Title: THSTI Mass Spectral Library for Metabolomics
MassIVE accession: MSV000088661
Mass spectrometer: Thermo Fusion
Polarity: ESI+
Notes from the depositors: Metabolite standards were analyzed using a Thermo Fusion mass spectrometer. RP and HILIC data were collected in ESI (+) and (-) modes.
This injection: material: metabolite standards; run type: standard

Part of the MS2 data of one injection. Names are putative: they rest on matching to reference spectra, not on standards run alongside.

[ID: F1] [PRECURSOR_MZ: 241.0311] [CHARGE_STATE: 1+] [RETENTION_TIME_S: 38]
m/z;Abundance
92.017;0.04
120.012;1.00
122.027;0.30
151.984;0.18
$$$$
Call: Formula C6H12N2O4S2, ion [M+H]+. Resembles Cystine (NC(CSSCC(N)C(=O)O)C(=O)O) but not peak for peak; possibly an isomer. (Organic acids and derivatives > Carboxylic acids and derivatives).
Peak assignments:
- 92.017 = C2H6NOS+ (loss of C4H7NO3S)
- 120.012 = C3H6NO2S+ (loss of C3H7NO2S)
- 122.027 = C3H8NO2S+ (loss of C3H5NO2S)
- 151.984 = C3H6NO2S2+ (loss of C3H7NO2)

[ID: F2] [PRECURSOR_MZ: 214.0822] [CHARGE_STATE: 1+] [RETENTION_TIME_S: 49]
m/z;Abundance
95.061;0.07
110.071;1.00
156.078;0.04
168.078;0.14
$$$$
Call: Likely formula C8H11N3O4 ([M+H]+, ion C8H12N3O4+). Confidence 0.89.
Peak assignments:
- 95.061 = C5H7N2+ (loss of C3H5NO4)
- 110.071 = C5H8N3+ (loss of C3H4O4)
- 156.078 = C6H10N3O2+ (loss of C2H2O2)
Chance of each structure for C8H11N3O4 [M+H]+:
- 3-(1H-imidazol-5-yl)-2-(methoxycarbonylamino)propanoic acid, COC(=O)NC(Cc1cnc[nH]1)C(=O)O: 0.07
- O=C(CO)NC(Cc1cnc[nH]1)C(=O)O (in silico): 0.06
- 2-[2-[(2-methylpyrazol-3-yl)amino]-2-oxoethoxy]acetic acid, Cn1nccc1NC(=O)COCC(=O)O: 0.04
- not listed: 0.83

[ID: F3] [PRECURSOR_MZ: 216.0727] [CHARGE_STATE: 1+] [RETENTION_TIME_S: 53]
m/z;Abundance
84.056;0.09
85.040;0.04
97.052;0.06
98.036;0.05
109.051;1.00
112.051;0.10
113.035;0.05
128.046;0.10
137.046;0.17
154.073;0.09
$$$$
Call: Likely formula C6H9N5O4 ([M+H]+, ion C6H10N5O4+). Confidence 0.90.
Peak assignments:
- 84.056 = C3H6N3+ (loss of C3H4N2O4)
- 85.040 = C3H5N2O+ (loss of C3H5N3O3)
- 98.036 = C3H4N3O+ (loss of C3H6N2O3)
- 109.051 = C4H5N4+ (loss of C2H5NO4)
- 112.051 = C4H6N3O+ (loss of C2H4N2O3)
- 113.035 = C4H5N2O2+ (loss of C2H5N3O2)
- 128.046 = C4H6N3O2+ (loss of C2H4N2O2)
- 137.046 = C5H5N4O+ (loss of CH5NO3)
- 154.073 = C5H8N5O+ (loss of CH2O3)

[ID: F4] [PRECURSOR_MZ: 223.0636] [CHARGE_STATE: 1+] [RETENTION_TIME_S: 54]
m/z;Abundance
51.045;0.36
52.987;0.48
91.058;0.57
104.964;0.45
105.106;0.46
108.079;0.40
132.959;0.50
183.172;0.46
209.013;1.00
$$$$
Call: Unassigned.

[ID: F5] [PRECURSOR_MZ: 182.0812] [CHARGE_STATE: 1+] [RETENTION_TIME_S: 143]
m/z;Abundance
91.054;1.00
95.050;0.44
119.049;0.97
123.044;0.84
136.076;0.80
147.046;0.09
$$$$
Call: [M+H]+ of Tyrosine (C9H11NO3); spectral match. OC(=O)C(N)Cc1ccc(O)cc1. Compound class: Organic acids and derivatives / Carboxylic acids and derivatives.
Peak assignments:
- 91.054 = C7H7+ benzyl/tropylium
- 95.050 = C6H7O+ (piece *c1ccc(O)cc1)
- 119.049 = C8H7O+ (loss of CH5NO2)
- 123.044 = C7H7O2+ (loss of C2H5NO)
- 136.076 = C8H10NO+ tyrosine immonium

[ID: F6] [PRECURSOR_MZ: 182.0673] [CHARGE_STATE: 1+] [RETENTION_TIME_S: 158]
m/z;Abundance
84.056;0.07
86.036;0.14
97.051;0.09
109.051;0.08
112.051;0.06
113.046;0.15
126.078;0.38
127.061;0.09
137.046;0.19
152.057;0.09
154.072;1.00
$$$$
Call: Likely formula C6H7N5O2 ([M+H]+, ion C6H8N5O2+). Confidence 0.84.
Peak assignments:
- 84.056 = C3H6N3+ (loss of C3H2N2O2)
- 109.051 = C4H5N4+ (loss of C2H3NO2)
- 112.051 = C4H6N3O+ (loss of C2H2N2O)
- 127.061 = C4H7N4O+ (loss of C2HNO)
- 137.046 = C5H5N4O+ (loss of CH3NO)
- 152.057 = C5H6N5O+ (loss of CH2O)
- 154.072 = C5H8N5O+ (loss of CO)
Chance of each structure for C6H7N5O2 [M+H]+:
- 2-amino-4a,5,7,8-tetrahydropteridine-4,6-dione, NC1=NC(=O)C2NC(=O)CNC2=N1: 0.17
- Nc1ncnc(NC=O)c1NC=O (in silico): 0.05
- Nc1nc(=O)c2c(c(=O)[nH]1)NCN2: 0.04
- 2-amino-9-methyl-1,7-dihydropurine-6,8-dione, Cn1c(=O)[nH]c2c(=O)[nH]c(N)nc21: 0.03
- not listed: 0.71

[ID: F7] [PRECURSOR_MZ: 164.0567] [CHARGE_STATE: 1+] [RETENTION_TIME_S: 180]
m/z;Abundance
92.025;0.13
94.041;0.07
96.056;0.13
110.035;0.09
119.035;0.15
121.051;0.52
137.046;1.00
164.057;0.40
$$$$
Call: C6H5N5O, seen as [M+H]+. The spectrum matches Pterin, N=c1nc(O)c2nccnc2[nH]1 (MSI level 2). Compound class: Organoheterocyclic compounds / Pteridines and derivatives.
Peak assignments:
- 92.025 = C4H2N3+ (loss of C2H4N2O)
- 94.041 = C4H4N3+ (loss of C2H2N2O)
- 96.056 = C4H6N3+ (loss of C2N2O)
- 110.035 = C4H4N3O+ (loss of C2H2N2)
- 119.035 = C5H3N4+ (loss of CH3NO)
- 121.051 = C5H5N4+ (loss of HNCO)
- 137.046 = C5H5N4O+ (loss of HCN)
- 164.057 = precursor

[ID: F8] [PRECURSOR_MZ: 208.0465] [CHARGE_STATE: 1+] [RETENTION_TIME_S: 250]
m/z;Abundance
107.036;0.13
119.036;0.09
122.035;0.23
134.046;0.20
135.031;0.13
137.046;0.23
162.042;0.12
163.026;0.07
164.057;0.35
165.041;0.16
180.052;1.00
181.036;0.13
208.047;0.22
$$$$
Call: Likely formula C7H5N5O3 ([M+H]+, ion C7H6N5O3+). Confidence 0.98.
Peak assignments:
- 107.036 = C4H3N4+ (loss of C3H3NO3)
- 119.036 = C5H3N4+ (loss of C2H3NO3)
- 122.035 = C5H4N3O+ (loss of C2H2N2O2)
- 134.046 = C5H4N5+ (loss of C2H2O3)
- 135.031 = C5H3N4O+ (loss of C2H3NO2)
- 137.046 = C5H5N4O+ (loss of C2HNO2)
- 164.057 = C6H6N5O+ (loss of CO2)
- 165.041 = C6H5N4O2+ (loss of HNCO)
- 180.052 = C6H6N5O2+ (loss of CO)
- 181.036 = C6H5N4O3+ (loss of HCN)
- 208.047 = precursor
Chance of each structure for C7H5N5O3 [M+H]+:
- Pterin-6-carboxylic acid, N=c1nc(O)c2nc(C(=O)O)cnc2[nH]1: 0.23
- not listed: 0.77

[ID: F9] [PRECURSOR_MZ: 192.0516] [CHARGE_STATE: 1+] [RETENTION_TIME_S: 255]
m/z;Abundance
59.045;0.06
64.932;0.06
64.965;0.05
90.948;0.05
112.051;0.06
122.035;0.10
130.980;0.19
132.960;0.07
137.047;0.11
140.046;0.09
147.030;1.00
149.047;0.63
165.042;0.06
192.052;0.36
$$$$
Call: Likely formula C7H5N5O2 ([M+H]+, ion C7H6N5O2+). Confidence 0.93.
Peak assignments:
- 122.035 = C5H4N3O+ (loss of C2H2N2O)
- 137.047 = C5H5N4O+ (loss of C2HNO)
- 149.047 = C6H5N4O+ (loss of HNCO)
- 165.042 = C6H5N4O2+ (loss of HCN)
- 192.052 = precursor
Chance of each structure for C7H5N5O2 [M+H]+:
- 7-amino-8H-pyrazino[2,3-e][1,3]diazepine-5,9-dione, Nc1nc(=O)c2nccnc2c(=O)[nH]1: 0.17
- 2-amino-4-oxo-1H-pteridine-6-carbaldehyde, Nc1nc(=O)c2nc(C=O)cnc2[nH]1: 0.15
- ADG, NC(=O)C1=C2C(=O)N=C(N)N=C2N=C1: 0.09
- not listed: 0.59

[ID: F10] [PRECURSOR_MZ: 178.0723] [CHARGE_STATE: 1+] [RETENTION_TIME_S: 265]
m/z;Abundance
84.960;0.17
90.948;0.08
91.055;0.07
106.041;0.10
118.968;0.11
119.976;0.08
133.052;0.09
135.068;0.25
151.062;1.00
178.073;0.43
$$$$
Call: Likely formula C7H7N5O ([M+H]+, ion C7H8N5O+). Confidence 0.92.
Peak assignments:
- 106.041 = C5H4N3+ (loss of C2H4N2O)
- 133.052 = C6H5N4+ (loss of CH3NO)
- 135.068 = C6H7N4+ (loss of HNCO)
- 151.062 = C6H7N4O+ (loss of HCN)
- 178.073 = precursor
Chance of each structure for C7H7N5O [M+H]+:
- 2-Amino-4-hydroxypteridine, Cc1cnc2[nH]c(=N)nc(O)c2n1: 0.12
- 2-amino-7-methylpteridin-4-ol, Cc1cnc2c(O)nc(N)nc2n1: 0.04
- not listed: 0.84

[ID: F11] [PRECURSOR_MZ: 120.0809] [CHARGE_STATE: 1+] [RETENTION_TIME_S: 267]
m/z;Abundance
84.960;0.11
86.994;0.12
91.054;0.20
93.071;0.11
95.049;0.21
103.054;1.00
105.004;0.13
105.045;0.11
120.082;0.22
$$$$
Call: Ion formula C8H10N+; adduct and structure open. Confidence 1.00.
Peak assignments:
- 91.054 = C7H7+ (loss of CH3N)
- 93.071 = C7H9+ (loss of HCN)
- 103.054 = C8H7+ (loss of NH3)
- 120.082 = precursor

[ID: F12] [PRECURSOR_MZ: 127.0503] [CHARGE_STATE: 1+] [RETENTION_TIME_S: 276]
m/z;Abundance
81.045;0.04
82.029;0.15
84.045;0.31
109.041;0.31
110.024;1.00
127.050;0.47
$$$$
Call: Likely formula C5H6N2O2 ([M+H]+, ion C5H7N2O2+). Class: Diazines. Confidence 1.00.
Peak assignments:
- 81.045 = C4H5N2+ (loss of CH2O2)
- 82.029 = C4H4NO+ (loss of CH3NO)
- 84.045 = C4H6NO+ (loss of HNCO)
- 109.041 = C5H5N2O+ (loss of H2O)
- 110.024 = C5H4NO2+ (loss of NH3)
- 127.050 = precursor
Chance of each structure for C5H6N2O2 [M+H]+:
- Thymine, Cc1cnc(O)nc1O: 0.16
- 6-methyl-1H-pyrimidine-2,4-dione, Cc1cc(=O)[nH]c(=O)[nH]1: 0.07
- not listed: 0.77

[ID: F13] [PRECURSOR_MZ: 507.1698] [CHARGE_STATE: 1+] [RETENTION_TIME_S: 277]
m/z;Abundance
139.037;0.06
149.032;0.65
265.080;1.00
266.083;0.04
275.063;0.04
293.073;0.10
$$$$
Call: Ion formula C20H28N4NaO10+; adduct and structure open. Class: Pyrimidine nucleosides. Confidence 0.98.
Peak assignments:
- 139.037 = C5H8NaO3+
- 149.032 = C5H6N2NaO2+
- 265.080 = C10H14N2NaO5+
- 275.063 = C8H11N4O7+
- 293.073 = C8H13N4O8+

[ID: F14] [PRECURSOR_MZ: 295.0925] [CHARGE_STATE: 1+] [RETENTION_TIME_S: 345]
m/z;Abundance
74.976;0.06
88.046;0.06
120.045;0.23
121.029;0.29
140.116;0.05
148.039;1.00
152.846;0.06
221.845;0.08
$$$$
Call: Likely formula C13H14N2O6 ([M+H]+, ion C13H15N2O6+). Class: Carboxylic acids and derivatives. Confidence 0.98.
Peak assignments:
- 120.045 = C7H6NO+ (loss of C6H9NO5)
- 121.029 = C7H5O2+ (loss of C6H10N2O4)
- 148.039 = C8H6NO2+ (loss of C5H9NO4)
Chance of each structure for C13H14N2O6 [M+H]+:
- 2-[(4-formamidobenzoyl)amino]pentanedioic acid, O=CNc1ccc(C(=O)NC(CCC(=O)O)C(=O)O)cc1 (in silico): 0.17
- not listed: 0.83

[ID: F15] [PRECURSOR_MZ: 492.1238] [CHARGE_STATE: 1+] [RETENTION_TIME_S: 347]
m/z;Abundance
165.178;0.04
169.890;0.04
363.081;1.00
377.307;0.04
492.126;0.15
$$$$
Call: Likely formula C20H19N7O7 ([M+Na]+, ion C20H19N7NaO7+). Class: Carboxylic acids and derivatives. This ion alone may not settle the call. Confidence 0.92.
Peak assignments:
- 363.081 = C15H12N6NaO4+ (loss of C5H7NO3)
- 492.126 = precursor

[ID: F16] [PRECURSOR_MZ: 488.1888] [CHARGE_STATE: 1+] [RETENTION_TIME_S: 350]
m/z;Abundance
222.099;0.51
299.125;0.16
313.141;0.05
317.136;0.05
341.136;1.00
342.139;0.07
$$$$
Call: Likely formula C21H25N7O7 ([M+H]+, ion C21H26N7O7+). Confidence 0.99.
Peak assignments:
- 313.141 = C15H17N6O2+ (loss of C6H9NO5)
- 317.136 = C14H17N6O3+ (loss of C7H9NO4)
Chance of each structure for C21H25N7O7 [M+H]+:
- CC(=O)N1c2c(nc(N)[nH]c2=O)NCC1CNc1ccc(C(=O)NC(CCC(=O)O)C(=O)O)cc1: 0.18
- CC(=O)Nc1nc2c(c(=O)[nH]1)NC(CNc1ccc(C(=O)NC(CCC(=O)O)C(=O)O)cc1)CN2 (in silico): 0.03
- not listed: 0.79

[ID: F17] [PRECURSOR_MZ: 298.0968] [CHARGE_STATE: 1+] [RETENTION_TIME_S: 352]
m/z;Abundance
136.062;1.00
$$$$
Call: Likely formula C11H15N5O3S ([M+H]+, ion C11H16N5O3S+). Confidence 0.94.
Peak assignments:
- 136.062 = C5H6N5+ (loss of C6H10O3S)
Chance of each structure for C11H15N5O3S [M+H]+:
- 5'-methylthioadenosine, CSCC1OC(n2cnc3c(N)ncnc32)C(O)C1O: 0.24
- not listed: 0.76

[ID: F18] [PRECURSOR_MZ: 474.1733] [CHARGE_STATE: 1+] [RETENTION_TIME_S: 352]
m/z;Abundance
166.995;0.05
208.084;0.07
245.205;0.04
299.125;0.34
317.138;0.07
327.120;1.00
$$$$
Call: Neutral formula C20H23N7O7 ([M+H]+); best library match Folinic acid, SMILES N=c1nc(O)c2c([nH]1)NCC(CNc1ccc(C(=O)NC(CCC(=O)O)C(=O)O)cc1)N2C=O. Isomers are not excluded. Class: Organoheterocyclic compounds > Pteridines and derivatives.
Peak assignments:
- 208.084 = C8H10N5O2+ (piece *CC1CNc2[nH]c(=N)nc(O)c2N1C=O)

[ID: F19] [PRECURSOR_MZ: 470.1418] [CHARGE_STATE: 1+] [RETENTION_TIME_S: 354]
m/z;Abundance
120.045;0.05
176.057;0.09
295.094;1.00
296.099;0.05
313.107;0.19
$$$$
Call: Likely formula C20H19N7O7 ([M+H]+, ion C20H20N7O7+). Class: Carboxylic acids and derivatives. Confidence 0.94.
Peak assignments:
- 120.045 = C7H6NO+
- 176.057 = C7H6N5O+
Chance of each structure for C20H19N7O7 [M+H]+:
- N=c1nc(O)c2nc(CN(C=O)c3ccc(C(=O)NC(CCC(=O)O)C(=O)O)cc3)cnc2[nH]1: 0.45
- not listed: 0.55

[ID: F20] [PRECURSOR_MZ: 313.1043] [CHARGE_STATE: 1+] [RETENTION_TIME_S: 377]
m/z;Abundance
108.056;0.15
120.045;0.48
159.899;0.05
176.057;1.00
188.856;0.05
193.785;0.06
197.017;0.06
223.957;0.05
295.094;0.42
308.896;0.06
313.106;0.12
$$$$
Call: Ion formula C14H13N6O3+; adduct and structure open. Confidence 0.97.
Peak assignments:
- 108.056 = C5H6N3+
- 120.045 = C7H6NO+ (loss of C7H7N5O2)
- 176.057 = C7H6N5O+ (loss of C7H7NO2)
- 295.094 = C14H11N6O2+ (loss of H2O)
- 313.106 = precursor

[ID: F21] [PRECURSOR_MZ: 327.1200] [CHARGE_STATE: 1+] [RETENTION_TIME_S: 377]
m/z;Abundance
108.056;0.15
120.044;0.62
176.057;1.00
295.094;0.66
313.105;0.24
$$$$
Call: Likely formula C15H14N6O3 ([M+H]+, ion C15H15N6O3+). Class: Pteridines and derivatives. Confidence 0.97.
Peak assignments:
- 108.056 = C5H6N3+
- 120.044 = C7H6NO+
- 176.057 = C7H6N5O+ (loss of C8H9NO2)
- 295.094 = C14H11N6O2+ (loss of CH4O)
- 313.105 = C14H13N6O3+ (loss of CH2)
Chance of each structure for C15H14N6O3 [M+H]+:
- COC(=O)c1ccc(NCc2cnc3nc(N)nc(O)c3n2)cc1 (in silico): 0.20
- CN(Cc1cnc2nc(N)[nH]c(=O)c2n1)c1ccc(C(=O)O)cc1: 0.05
- not listed: 0.75

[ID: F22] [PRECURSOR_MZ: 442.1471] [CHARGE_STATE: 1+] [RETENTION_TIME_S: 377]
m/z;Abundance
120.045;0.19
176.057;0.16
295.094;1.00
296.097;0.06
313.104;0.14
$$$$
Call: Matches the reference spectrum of folic acid. Formula C19H19N7O6, ion [M+H]+, structure Nc1nc(=O)c2nc(CNc3ccc(C(=O)NC(CCC(=O)O)C(=O)O)cc3)cnc2[nH]1. No standard was run, so an isomer is possible. (Carboxylic acids and derivatives).
Peak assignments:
- 120.045 = C7H6NO+
- 176.057 = C7H6N5O+ (piece *Cc1cnc2[nH]c(N)nc(=O)c2n1)
- 313.104 = C14H13N6O3+ (loss of C5H7NO3)

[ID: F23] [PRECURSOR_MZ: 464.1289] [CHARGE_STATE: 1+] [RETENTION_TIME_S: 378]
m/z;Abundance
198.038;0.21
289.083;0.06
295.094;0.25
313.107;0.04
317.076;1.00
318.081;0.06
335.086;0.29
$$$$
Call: [M+Na]+ of folic acid (C19H19N7O6); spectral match. Nc1nc(=O)c2nc(CNc3ccc(C(=O)NC(CCC(=O)O)C(=O)O)cc3)cnc2[nH]1. Belongs to Organic acids and derivatives > Carboxylic acids and derivatives.
Peak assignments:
- 289.083 = C14H13N2O5+ (loss of C5H6N5NaO)
- 335.086 = C14H12N6NaO3+ (loss of C5H7NO3)

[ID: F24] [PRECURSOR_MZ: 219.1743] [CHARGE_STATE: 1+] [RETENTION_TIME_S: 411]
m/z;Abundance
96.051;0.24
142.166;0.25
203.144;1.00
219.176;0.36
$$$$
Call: Ion formula C15H23O+; adduct and structure open. Confidence 0.97.
Peak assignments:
- 203.144 = C14H19O+ (loss of CH4)
- 219.176 = precursor

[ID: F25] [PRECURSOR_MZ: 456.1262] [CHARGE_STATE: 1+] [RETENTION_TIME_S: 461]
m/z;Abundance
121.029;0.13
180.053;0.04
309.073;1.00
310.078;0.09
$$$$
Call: Likely formula C19H17N7O7 ([M+H]+, ion C19H18N7O7+). Class: Carboxylic acids and derivatives. Confidence 0.95.
Peak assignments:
- 121.029 = C7H5O2+
- 180.053 = C6H6N5O2+
Chance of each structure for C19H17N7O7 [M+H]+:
- Nc1nc2nc(C(=O)Nc3ccc(C(=O)NC(CCC(=O)O)C(=O)O)cc3)cnc2c(=O)[nH]1: 0.31
- Nc1nc2ncc(C(=O)Nc3ccc(C(=O)NC(CCC(=O)O)C(=O)O)cc3)nc2c(=O)[nH]1: 0.21
- not listed: 0.48

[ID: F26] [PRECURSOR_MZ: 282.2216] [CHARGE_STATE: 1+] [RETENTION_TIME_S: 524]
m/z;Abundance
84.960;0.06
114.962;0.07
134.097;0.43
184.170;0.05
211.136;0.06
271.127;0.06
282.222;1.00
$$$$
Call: Ion formula C20H28N+; adduct and structure open. Confidence 0.99.
Peak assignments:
- 134.097 = C9H12N+ (loss of C11H16)
- 211.136 = C15H17N+•
- 282.222 = precursor

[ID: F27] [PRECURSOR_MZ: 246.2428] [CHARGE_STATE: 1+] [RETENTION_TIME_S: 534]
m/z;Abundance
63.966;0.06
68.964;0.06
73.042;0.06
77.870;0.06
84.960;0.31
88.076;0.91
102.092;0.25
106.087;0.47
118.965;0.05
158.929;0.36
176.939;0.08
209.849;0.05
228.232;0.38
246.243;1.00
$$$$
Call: Ion formula C14H32NO2+; adduct and structure open. Confidence 1.00.
Peak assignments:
- 228.232 = C14H30NO+ (loss of H2O)
- 246.243 = precursor
